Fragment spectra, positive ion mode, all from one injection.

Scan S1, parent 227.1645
**Top, 50-100%** 95.086 [C7H11+] 209.153 [C13H21O2+ loss of H2O]
**High, 20-50%** 67.055 [C5H7+] 69.071 [C5H9+] 81.070 [C6H9+] 99.044 109.101 [C8H13+] 141.091 [C8H13O2+ loss of C5H10O] 155.106 [C9H15O2+ loss of C4H8O] 171.102 [C9H15O3+ loss of C4H8] 227.164 [C13H23O3+ (precursor)]
**Mid, 5-20%** 55.055 57.071 [C4H9+] 83.086 [C6H11+] 93.070 [C7H9+] 107.086 [C8H11+] 121.102 [C9H13+] 135.117 [C10H15+ loss of C3H8O3] 147.116 151.148 153.090 [C9H13O2+ loss of C4H10O] 157.085 [C8H13O3+ loss of C5H10]
Assignment: Level 3: related to the [M+H-2H2O]+ ion of 12-Hydroxy lauric acid, O=C(O)CCCCCCCCCCCO, with +CH2O2 (+46.0055 Da). (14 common, 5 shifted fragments) Ion formula C13H23O3+. The scaffold is a hypothesis. RT = 2786 s

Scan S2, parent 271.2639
**Top, 50-100%** 57.071 [C4H9+] 271.262 [C17H35O2+ (precursor)]
**High, 20-50%** 69.071 [C5H9+] 71.086 [C5H11+] 83.086 [C6H11+] 103.075 [C5H11O2+] 117.091 [C6H13O2+]
**Mid, 5-20%** 55.055 [C4H7+] 81.070 [C6H9+] 85.102 [C6H13+] 93.070 [C7H9+] 95.086 [C7H11+] 97.101 [C7H13+] 135.116 [C10H15+] 152.106 153.110 235.188
**Low, 0-5%** 67.055 [C5H7+] 97.065 [C6H9O+] 111.081 [C7H11O+] 125.096 [C8H13O+] 139.111 [C9H15O+]
Assignment: Likely formula C17H34O2 ([M+H]+, ion C17H35O2+). Class: Fatty Acyls. RT = 2787 s.
Possible structures for C17H34O2 [M+H]+ (probability): Methyl hexadecanoate, CCCCCCCCCCCCCCCC(=O)OC, p=37%; something else, p=63%

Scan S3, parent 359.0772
**Top, 50-100%** 313.069 [C17H13O6+ loss of CH2O2]
**Mid, 5-20%** 271.059 [C15H11O5+ loss of C3H4O3] 317.064 [C16H13O7+ loss of C2H2O] 341.064 [C18H13O7+ loss of H2O]
**Low, 0-5%** 63.995
Assignment: Composition C18H15O8+; not identified further. RT = 2787 s

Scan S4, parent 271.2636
**Top, 50-100%** 271.262 [C17H35O2+ (precursor)]
**High, 20-50%** 57.071 [C4H9+] 69.071 [C5H9+] 71.086 [C5H11+] 83.086 [C6H11+] 103.075 [C5H11O2+] 117.091 [C6H13O2+]
**Mid, 5-20%** 55.055 [C4H7+] 59.050 [C3H7O+] 81.071 [C6H9+] 85.102 [C6H13+] 95.086 [C7H11+] 97.102 [C7H13+] 152.107 153.110 235.188 236.172
**Low, 0-5%** 73.065 [C4H9O+] 111.080 [C7H11O+] 121.101 [C9H13+] 131.107 [C7H15O2+] 149.132 [C11H17+]
Assignment: Likely formula C17H34O2 ([M+H]+, ion C17H35O2+). Class: Fatty Acyls. RT = 2788 s.
Possible structures for C17H34O2 [M+H]+ (probability): Methyl hexadecanoate, CCCCCCCCCCCCCCCC(=O)OC, p=37%; something else, p=63%

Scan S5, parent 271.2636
**Top, 50-100%** 57.071 [C4H9+] 271.262 [C17H35O2+ (precursor)]
**High, 20-50%** 69.071 [C5H9+] 71.086 [C5H11+] 85.102 [C6H13+] 103.076 [C5H11O2+] 117.091 [C6H13O2+]
**Mid, 5-20%** 55.055 [C4H7+] 81.070 [C6H9+] 83.086 [C6H11+] 95.086 [C7H11+] 97.102 [C7H13+] 121.101 [C9H13+] 152.107 153.110 235.188
**Low, 0-5%** 71.050 [C4H7O+] 93.070 [C7H9+] 109.101 [C8H13+] 125.096 [C8H13O+] 131.106 [C7H15O2+] 135.117 [C10H15+]
Assignment: Likely formula C17H34O2 ([M+H]+, ion C17H35O2+). Class: Fatty Acyls. RT = 2790 s.
Possible structures for C17H34O2 [M+H]+ (probability): Methyl hexadecanoate, CCCCCCCCCCCCCCCC(=O)OC, p=37%; something else, p=63%

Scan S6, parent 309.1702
**Top, 50-100%** 147.044 [C9H7O2+] 157.049 [C7H9O4+] 225.075 [C11H13O5+ loss of C6H12]
**High, 20-50%** 207.065 [C11H11O4+] 309.169 [C17H25O5+ (precursor)]
**Mid, 5-20%** 161.059 [C10H9O2+] 189.054 213.125 220.945 221.080 [C12H13O4+ loss of C5H12O] 291.158 [C17H23O4+ loss of H2O]
Assignment: Level 4: C17H24O5 | [M+H]+. RT = 2790 s

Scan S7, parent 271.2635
**Top, 50-100%** 57.071 [C4H9+] 271.262 [C17H35O2+ (precursor)]
**High, 20-50%** 69.071 [C5H9+] 71.086 [C5H11+] 83.086 [C6H11+] 85.102 [C6H13+] 103.076 [C5H11O2+] 117.091 [C6H13O2+] 153.110 235.188
**Mid, 5-20%** 55.055 [C4H7+] 81.070 [C6H9+] 89.060 95.086 [C7H11+] 97.102 [C7H13+] 135.117 [C10H15+] 149.132 [C11H17+] 152.107 236.172
**Low, 0-5%** 67.055 [C5H7+] 121.101 [C9H13+] 226.188
Assignment: Likely formula C17H34O2 ([M+H]+, ion C17H35O2+). Class: Fatty Acyls. RT = 2791 s.
Possible structures for C17H34O2 [M+H]+ (probability): Methyl hexadecanoate, CCCCCCCCCCCCCCCC(=O)OC, p=37%; something else, p=63%

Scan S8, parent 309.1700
**Top, 50-100%** 147.044 [C9H7O2+] 157.049 [C7H9O4+] 225.075 [C11H13O5+ loss of C6H12]
**High, 20-50%** 207.065 [C11H11O4+] 309.173 [C17H25O5+ (precursor)]
**Mid, 5-20%** 121.028 [C7H5O2+] 189.054 253.807 291.159 [C17H23O4+ loss of H2O]
**Low, 0-5%** 209.080 [C11H13O4+] 231.137 [C15H19O2+ loss of C2H6O3]
Assignment: Ion C17H25O5+; neutral C17H24O5, RDBE 6; structure open. RT = 2792 s

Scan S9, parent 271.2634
**Top, 50-100%** 271.262 [C17H35O2+ (precursor)]
**High, 20-50%** 57.071 [C4H9+] 69.071 [C5H9+] 71.086 [C5H11+] 83.086 [C6H11+] 103.076 [C5H11O2+] 117.091 [C6H13O2+]
**Mid, 5-20%** 55.055 [C4H7+] 81.071 [C6H9+] 85.102 [C6H13+] 95.086 [C7H11+] 97.102 [C7H13+] 121.101 [C9H13+] 135.117 [C10H15+] 152.107 153.110 235.188 236.172
**Low, 0-5%** 73.065 [C4H9O+] 97.065 [C6H9O+] 149.132 [C11H17+] 153.128
Assignment: Likely formula C17H34O2 ([M+H]+, ion C17H35O2+). Class: Fatty Acyls. RT = 2793 s.
Possible structures for C17H34O2 [M+H]+ (probability): Methyl hexadecanoate, CCCCCCCCCCCCCCCC(=O)OC, p=37%; something else, p=63%

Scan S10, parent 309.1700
**Top, 50-100%** 147.044 [C9H7O2+] 157.049 [C7H9O4+] 225.075 [C11H13O5+ loss of C6H12]
**High, 20-50%** 207.064 [C11H11O4+] 309.168 [C17H25O5+ (precursor)]
**Mid, 5-20%** 139.039 [C7H7O3+] 158.961 161.059 [C10H9O2+] 161.187 209.081 [C11H13O4+] 239.090 [C12H15O5+ loss of C5H10] 291.160
**Low, 0-5%** 110.859
Assignment: Level 4: C17H24O5 | [M+H]+. RT = 2793 s

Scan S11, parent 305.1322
**Top, 50-100%** 69.034 [C4H5O+] 86.060 [C4H8NO+] 118.032 [C4H8NOS+] 152.053 [C8H10NS+]
**High, 20-50%** 218.062 [C12H12NOS+ loss of C4H9NO] 220.078 [C12H14NOS+ loss of C4H7NO] 237.105 [C12H17N2OS+ loss of C4H4O]
**Mid, 5-20%** 150.037 [C8H8NS+] 178.068 [C10H12NS+] 188.107 [C12H14NO+] 245.111 [C14H17N2S+ loss of C2H4O2] 259.145 [C15H19N2O2+ loss of CH2S]
**Low, 0-5%** 59.082 69.931 145.104 245.083
Assignment: Composition C16H21N2O2S+; not identified further. RT = 2793 s

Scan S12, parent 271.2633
**Top, 50-100%** 271.262 [C17H35O2+ (precursor)]
**High, 20-50%** 57.071 [C4H9+] 71.086 [C5H11+] 103.076 [C5H11O2+] 117.091 [C6H13O2+]
**Mid, 5-20%** 55.055 [C4H7+] 69.071 [C5H9+] 81.070 [C6H9+] 83.086 [C6H11+] 85.102 [C6H13+] 95.086 [C7H11+] 97.101 [C7H13+] 131.106 [C7H15O2+] 152.107 153.110 235.189
**Low, 0-5%** 67.055 [C5H7+] 107.086 [C8H11+] 111.080 [C7H11O+] 121.101 [C9H13+] 135.116 [C10H15+] 236.173
Assignment: Likely formula C17H34O2 ([M+H]+, ion C17H35O2+). Class: Fatty Acyls. RT = 2794 s.
Possible structures for C17H34O2 [M+H]+ (probability): Methyl hexadecanoate, CCCCCCCCCCCCCCCC(=O)OC, p=37%; something else, p=63%

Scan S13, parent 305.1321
**Top, 50-100%** 69.034 [C4H5O+] 86.060 [C4H8NO+] 118.032 [C4H8NOS+]
**High, 20-50%** 152.052 [C8H10NS+] 218.063 [C12H12NOS+ loss of C4H9NO] 220.078 [C12H14NOS+ loss of C4H7NO]
**Mid, 5-20%** 150.037 [C8H8NS+] 188.107 [C12H14NO+] 237.105 [C12H17N2OS+ loss of C4H4O] 259.143 [C15H19N2O2+ loss of CH2S]
**Low, 0-5%** 57.045 140.141 178.068 [C10H12NS+] 263.829 288.088
Assignment: Composition C16H21N2O2S+; not identified further. RT = 2795 s

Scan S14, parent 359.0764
**Top, 50-100%** 313.069 [C17H13O6+ loss of CH2O2]
**High, 20-50%** 341.065 [C18H13O7+ loss of H2O]
**Mid, 5-20%** 271.059 [C15H11O5+ loss of C3H4O3] 317.064 [C16H13O7+ loss of C2H2O]
**Low, 0-5%** 89.045 206.817 235.202 355.747
Assignment: Composition C18H15O8+; not identified further. RT = 2795 s

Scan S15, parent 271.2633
**Top, 50-100%** 57.071 [C4H9+] 271.262 [C17H35O2+ (precursor)]
**High, 20-50%** 69.071 [C5H9+] 71.086 [C5H11+] 83.086 [C6H11+] 85.102 [C6H13+] 103.076 [C5H11O2+] 117.091 [C6H13O2+]
**Mid, 5-20%** 55.055 [C4H7+] 81.070 [C6H9+] 89.060 95.086 [C7H11+] 97.102 [C7H13+] 152.107 153.110 235.188
**Low, 0-5%** 71.050 [C4H7O+] 73.065 [C4H9O+] 97.065 [C6H9O+] 121.101 [C9H13+] 125.096 [C8H13O+] 141.066
Assignment: Likely formula C17H34O2 ([M+H]+, ion C17H35O2+). Class: Fatty Acyls. RT = 2796 s.
Possible structures for C17H34O2 [M+H]+ (probability): Methyl hexadecanoate, CCCCCCCCCCCCCCCC(=O)OC, p=37%; something else, p=63%

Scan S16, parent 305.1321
**Top, 50-100%** 69.034 [C4H5O+] 86.060 [C4H8NO+] 118.032 [C4H8NOS+]
**High, 20-50%** 150.037 [C8H8NS+] 152.052 [C8H10NS+] 218.063 [C12H12NOS+ loss of C4H9NO] 220.078 [C12H14NOS+ loss of C4H7NO]
**Mid, 5-20%** 178.069 [C10H12NS+] 188.106 [C12H14NO+] 237.106 [C12H17N2OS+ loss of C4H4O] 259.145 [C15H19N2O2+ loss of CH2S]
**Low, 0-5%** 151.194 245.111 [C14H17N2S+ loss of C2H4O2]
Assignment: Composition C16H21N2O2S+; not identified further. RT = 2796 s

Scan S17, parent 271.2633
**Top, 50-100%** 57.071 [C4H9+] 271.262 [C17H35O2+ (precursor)]
**High, 20-50%** 69.071 [C5H9+] 71.086 [C5H11+] 83.086 [C6H11+] 103.076 [C5H11O2+] 117.091 [C6H13O2+]
**Mid, 5-20%** 55.055 [C4H7+] 67.055 [C5H7+] 81.071 [C6H9+] 85.102 [C6H13+] 93.070 [C7H9+] 95.086 [C7H11+] 97.101 [C7H13+] 109.101 [C8H13+] 111.081 [C7H11O+] 121.101 [C9H13+] 125.096 [C8H13O+] 149.132 [C11H17+] 152.106 153.110 235.188
Assignment: Likely formula C17H34O2 ([M+H]+, ion C17H35O2+). Class: Fatty Acyls. RT = 2797 s.
Possible structures for C17H34O2 [M+H]+ (probability): Methyl hexadecanoate, CCCCCCCCCCCCCCCC(=O)OC, p=37%; something else, p=63%

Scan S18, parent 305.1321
**Top, 50-100%** 69.034 [C4H5O+] 86.061 [C4H8NO+] 118.032 [C4H8NOS+]
**High, 20-50%** 152.053 [C8H10NS+] 218.063 [C12H12NOS+ loss of C4H9NO] 220.079 [C12H14NOS+ loss of C4H7NO] 237.104 [C12H17N2OS+ loss of C4H4O]
**Mid, 5-20%** 150.037 [C8H8NS+]
**Low, 0-5%** 158.845 178.068 188.106 [C12H14NO+] 190.069 199.249 240.021 245.109 305.136
Assignment: Composition C16H21N2O2S+; not identified further. RT = 2798 s

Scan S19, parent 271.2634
**Top, 50-100%** 57.071 [C4H9+] 271.262 [C17H35O2+ (precursor)]
**High, 20-50%** 69.071 [C5H9+] 71.086 [C5H11+] 83.086 [C6H11+] 103.075 [C5H11O2+] 117.091 [C6H13O2+]
**Mid, 5-20%** 55.055 [C4H7+] 81.070 [C6H9+] 85.102 [C6H13+] 97.102 [C7H13+] 109.101 [C8H13+] 152.107 153.110 235.189 236.171
**Low, 0-5%** 67.055 [C5H7+] 71.050 [C4H7O+] 85.065 [C5H9O+] 89.060 95.086 [C7H11+] 121.101 [C9H13+]
Assignment: Likely formula C17H34O2 ([M+H]+, ion C17H35O2+). Class: Fatty Acyls. RT = 2799 s.
Possible structures for C17H34O2 [M+H]+ (probability): Methyl hexadecanoate, CCCCCCCCCCCCCCCC(=O)OC, p=37%; something else, p=63%

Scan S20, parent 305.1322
**Top, 50-100%** 69.034 [C4H5O+] 86.061 [C4H8NO+] 118.032 [C4H8NOS+]
**High, 20-50%** 152.052 [C8H10NS+] 218.062 [C12H12NOS+ loss of C4H9NO] 220.079 [C12H14NOS+ loss of C4H7NO]
**Mid, 5-20%** 150.037 [C8H8NS+] 188.106 [C12H14NO+] 237.105 [C12H17N2OS+ loss of C4H4O] 245.109 [C14H17N2S+ loss of C2H4O2]
**Low, 0-5%** 51.974 72.060 108.895 141.920 182.953 253.880 259.145 264.010
Assignment: Composition C16H21N2O2S+; not identified further. RT = 2799 s

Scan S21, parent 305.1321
**Top, 50-100%** 69.034 [C4H5O+] 86.060 [C4H8NO+] 118.032 [C4H8NOS+]
**High, 20-50%** 152.052 [C8H10NS+] 218.062 [C12H12NOS+ loss of C4H9NO] 220.079 [C12H14NOS+ loss of C4H7NO] 237.105 [C12H17N2OS+ loss of C4H4O]
**Mid, 5-20%** 150.037 [C8H8NS+] 188.106 [C12H14NO+]
**Low, 0-5%** 178.068 190.069 245.112 259.144 265.849
Assignment: Composition C16H21N2O2S+; not identified further. RT = 2800 s

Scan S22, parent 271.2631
**Top, 50-100%** 57.071 [C4H9+] 271.262 [C17H35O2+ (precursor)]
**High, 20-50%** 71.086 [C5H11+] 83.086 [C6H11+] 103.075 [C5H11O2+] 117.091 [C6H13O2+] 153.110
**Mid, 5-20%** 55.055 [C4H7+] 69.071 [C5H9+] 81.071 [C6H9+] 85.102 [C6H13+] 95.086 [C7H11+] 97.101 [C7H13+] 109.101 [C8H13+] 131.106 [C7H15O2+] 135.117 [C10H15+] 152.107 235.189 236.172
**Low, 0-5%** 73.065 [C4H9O+] 111.081 [C7H11O+] 218.160
Assignment: Likely formula C17H34O2 ([M+H]+, ion C17H35O2+). Class: Fatty Acyls. RT = 2802 s.
Possible structures for C17H34O2 [M+H]+ (probability): Methyl hexadecanoate, CCCCCCCCCCCCCCCC(=O)OC, p=37%; something else, p=63%

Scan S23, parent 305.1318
**Top, 50-100%** 69.034 [C4H5O+] 86.060 [C4H8NO+] 118.032 [C4H8NOS+]
**High, 20-50%** 150.037 [C8H8NS+] 152.052 [C8H10NS+] 218.063 [C12H12NOS+ loss of C4H9NO] 220.079 [C12H14NOS+ loss of C4H7NO]
**Mid, 5-20%** 178.068 [C10H12NS+] 188.107 [C12H14NO+] 237.105 [C12H17N2OS+ loss of C4H4O] 245.110 [C14H17N2S+ loss of C2H4O2]
**Low, 0-5%** 97.057 114.052 146.060 [C9H8NO+] 197.192 263.118 305.132 [C16H21N2O2S+ (precursor)]
Assignment: Composition C16H21N2O2S+; not identified further. RT = 2802 s

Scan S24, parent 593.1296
**Top, 50-100%** 403.064 [C19H15O10+]
**High, 20-50%** 191.069 [C11H11O3+] 193.049 [C10H9O4+] 217.048 [C12H9O4+] 575.116 [C30H23O12+ loss of H2O]
**Mid, 5-20%** 190.062 [C11H10O3+•] 325.033 [C17H9O7+] 343.045 [C17H11O8+] 385.054 [C19H13O9+] 489.079 [C26H17O10+]
**Low, 0-5%** 62.993 218.841 223.785 515.095 [C28H19O10+ loss of C2H6O3]
Assignment: Composition C30H25O13+; not identified further. RT = 2802 s

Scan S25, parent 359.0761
**Top, 50-100%** 313.069 [C17H13O6+ loss of CH2O2]
**High, 20-50%** 271.059 [C15H11O5+ loss of C3H4O3] 341.064 [C18H13O7+ loss of H2O]
**Mid, 5-20%** 317.064 [C16H13O7+ loss of C2H2O]
**Low, 0-5%** 178.049 200.198
Assignment: Composition C18H15O8+; not identified further. RT = 2802 s

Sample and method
Source: Streptomyces coelicolor
Mass spectrometer: Diones UltiMate 3000
Preparation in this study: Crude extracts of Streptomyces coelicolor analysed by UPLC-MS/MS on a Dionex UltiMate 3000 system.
Dataset: Streptomyces data August 2019
MassIVE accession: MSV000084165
